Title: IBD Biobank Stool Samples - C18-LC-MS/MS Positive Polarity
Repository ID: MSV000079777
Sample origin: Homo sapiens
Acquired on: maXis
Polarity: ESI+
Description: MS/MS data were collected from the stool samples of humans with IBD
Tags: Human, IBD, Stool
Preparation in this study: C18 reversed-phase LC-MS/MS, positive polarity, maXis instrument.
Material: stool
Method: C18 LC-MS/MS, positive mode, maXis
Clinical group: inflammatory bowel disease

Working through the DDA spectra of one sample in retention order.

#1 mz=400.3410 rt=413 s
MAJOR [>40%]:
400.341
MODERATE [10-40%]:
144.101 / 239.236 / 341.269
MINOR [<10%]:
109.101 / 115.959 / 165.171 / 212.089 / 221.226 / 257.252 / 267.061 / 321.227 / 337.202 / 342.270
Composition C23H46NO4+; not identified further. Likely class: Fatty Acyls.
Peak formulas, by exact mass: 400.341 precursor | 341.269 C20H37O4+ (C3H9N lost) | 239.236 C16H31O+ | 221.226 C16H29+ | 144.101 C7H14NO2+ | 109.101 C8H13+

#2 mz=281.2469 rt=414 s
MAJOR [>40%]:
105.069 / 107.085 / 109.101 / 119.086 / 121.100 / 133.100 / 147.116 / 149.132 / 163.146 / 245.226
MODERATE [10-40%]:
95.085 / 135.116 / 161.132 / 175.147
Composition C18H33O2+; not identified further.
Peak formulas, by exact mass: 245.226 C18H29+ (2 H2O lost) | 163.146 C12H19+ | 149.132 C11H17+ | 147.116 C11H15+ | 135.116 C10H15+ | 133.100 C10H13+ | 121.100 C9H13+ | 119.086 C9H11+ | 109.101 C8H13+ | 107.085 C8H11+ | 105.069 C8H9+ | 95.085 C7H11+

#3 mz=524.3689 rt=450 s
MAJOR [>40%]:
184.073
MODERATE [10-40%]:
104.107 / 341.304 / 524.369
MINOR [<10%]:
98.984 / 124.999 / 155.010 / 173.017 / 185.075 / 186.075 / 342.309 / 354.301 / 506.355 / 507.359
Lipid: LPC 18:0 (C26H54NO7P, [M+H]+).
Peak formulas, by exact mass: 524.369 precursor | 506.355 C26H53NO6P+ (H2O lost) | 341.304 C21H41O3+ | 184.073 C5H15NO4P+ | 155.010 C3H8O5P+ | 124.999 C2H6O4P+ | 104.107 C5H14NO+

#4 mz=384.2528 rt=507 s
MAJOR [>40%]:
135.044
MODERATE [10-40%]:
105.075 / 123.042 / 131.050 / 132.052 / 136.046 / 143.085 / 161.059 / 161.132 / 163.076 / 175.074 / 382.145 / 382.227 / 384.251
Composition C24H34NO3+; not identified further. Likely class: Benzodioxoles.
Peak formulas, by exact mass: 384.251 precursor | 175.074 C11H11O2+ | 161.132 C12H17+ | 161.059 C10H9O2+ | 143.085 C11H11+ | 135.044 C8H7O2+ | 123.042 C7H7O2+

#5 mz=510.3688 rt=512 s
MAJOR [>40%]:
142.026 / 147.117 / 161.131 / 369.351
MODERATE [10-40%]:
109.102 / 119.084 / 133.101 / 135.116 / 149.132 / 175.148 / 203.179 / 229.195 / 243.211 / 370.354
[M+H]+ of C29H52NO4P; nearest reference CC(C)CCCC(C)C1CCC2C3CC=C4CC(OP(=O)(O)OCCN)CCC4(C)C3CCC12C, or a close isomer.
Peak formulas, by exact mass: 369.351 C27H45+ | 243.211 C18H27+ | 229.195 C17H25+ | 203.179 C15H23+ | 175.148 C13H19+ | 161.131 C12H17+ | 149.132 C11H17+ | 147.117 C11H15+ | 142.026 C2H9NO4P+ | 135.116 C10H15+ | 133.101 C10H13+ | 119.084 C9H11+ | 109.102 C8H13+

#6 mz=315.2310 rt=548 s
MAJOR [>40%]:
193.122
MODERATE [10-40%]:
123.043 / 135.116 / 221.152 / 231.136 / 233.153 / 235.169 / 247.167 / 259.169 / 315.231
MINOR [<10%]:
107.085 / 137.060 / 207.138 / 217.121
Likely formula C21H30O2 ([M+H]+, ion C21H31O2+).
Chance of each structure for C21H30O2 [M+H]+: Cannabidiol, C=C(C)C1CCC(C)=CC1c1c(O)cc(CCCCC)cc1O (0.17) | delta9-Tetrahydrocannabinol, CCCCCc1cc(O)c2c(c1)OC(C)(C)C1CCC(C)=CC21 (0.15) | Abnormal cannabidiol, C=C(C)C1CCC(C)=CC1c1c(O)cc(O)cc1CCCCC (0.08) | Isotetrahydrocannabinol, C=C(C)C1CCC2(C)CC1c1c(O)cc(CCCCC)cc1O2 (0.06) | CC=CC1CCC(C)=CC1c1c(O)cc(CCCCC)cc1O (0.04) | other (0.50)
Peak formulas, by exact mass: 315.231 precursor | 259.169 C17H23O2+ (C4H8 lost) | 247.167 C16H23O2+ (C5H8 lost) | 235.169 C15H23O2+ (C6H8 lost) | 233.153 C15H21O2+ (C6H10 lost) | 231.136 C15H19O2+ (C6H12 lost) | 221.152 C14H21O2+ (C7H10 lost) | 217.121 C14H17O2+ (C7H14 lost) | 207.138 C13H19O2+ | 193.122 C12H17O2+ | 137.060 C8H9O2+ | 135.116 C10H15+ | 123.043 C7H7O2+ | 107.085 C8H11+

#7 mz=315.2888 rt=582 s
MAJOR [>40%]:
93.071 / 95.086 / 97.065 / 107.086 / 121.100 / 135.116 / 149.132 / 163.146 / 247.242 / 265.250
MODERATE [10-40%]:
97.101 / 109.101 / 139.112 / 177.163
Likely formula C19H38O3 ([M+H]+, ion C19H39O3+). Likely class: Fatty Acyls.
Peak formulas, by exact mass: 265.250 C18H33O+ (CH6O2 lost) | 247.242 C18H31+ (CH8O3 lost) | 163.146 C12H19+ | 149.132 C11H17+ | 139.112 C9H15O+ | 135.116 C10H15+ | 121.100 C9H13+ | 109.101 C8H13+ | 107.086 C8H11+ | 97.101 C7H13+ | 97.065 C6H9O+ | 95.086 C7H11+

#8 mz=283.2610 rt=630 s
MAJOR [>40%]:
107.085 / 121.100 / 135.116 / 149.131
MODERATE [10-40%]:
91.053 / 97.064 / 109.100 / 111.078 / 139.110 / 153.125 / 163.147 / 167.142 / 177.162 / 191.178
Likely formula C18H34O2 ([M+H]+, ion C18H35O2+).
Peak formulas, by exact mass: 167.142 C11H19O+ | 149.131 C11H17+ | 139.110 C9H15O+ | 135.116 C10H15+ | 121.100 C9H13+ | 109.100 C8H13+ | 107.085 C8H11+ | 97.064 C6H9O+ | 91.053 C7H7+

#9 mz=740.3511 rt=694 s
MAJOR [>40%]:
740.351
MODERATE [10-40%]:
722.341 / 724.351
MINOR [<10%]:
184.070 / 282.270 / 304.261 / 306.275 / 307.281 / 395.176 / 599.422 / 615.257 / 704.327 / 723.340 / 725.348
C40H49F3N3O7+ fits the precursor and fragments; [M+H]+ of C40H48F3N3O7. Structure not assigned.
Peak formulas, by exact mass: 740.351 precursor | 723.340 C40H48F3N3O6+• | 722.341 C40H47F3N3O6+ (H2O lost) | 704.327 C40H45F3N3O5+ (2 H2O lost) | 307.281 C18H37F2O+ | 306.275 C15H36N3O3+ | 184.070 C7H10N3O3+
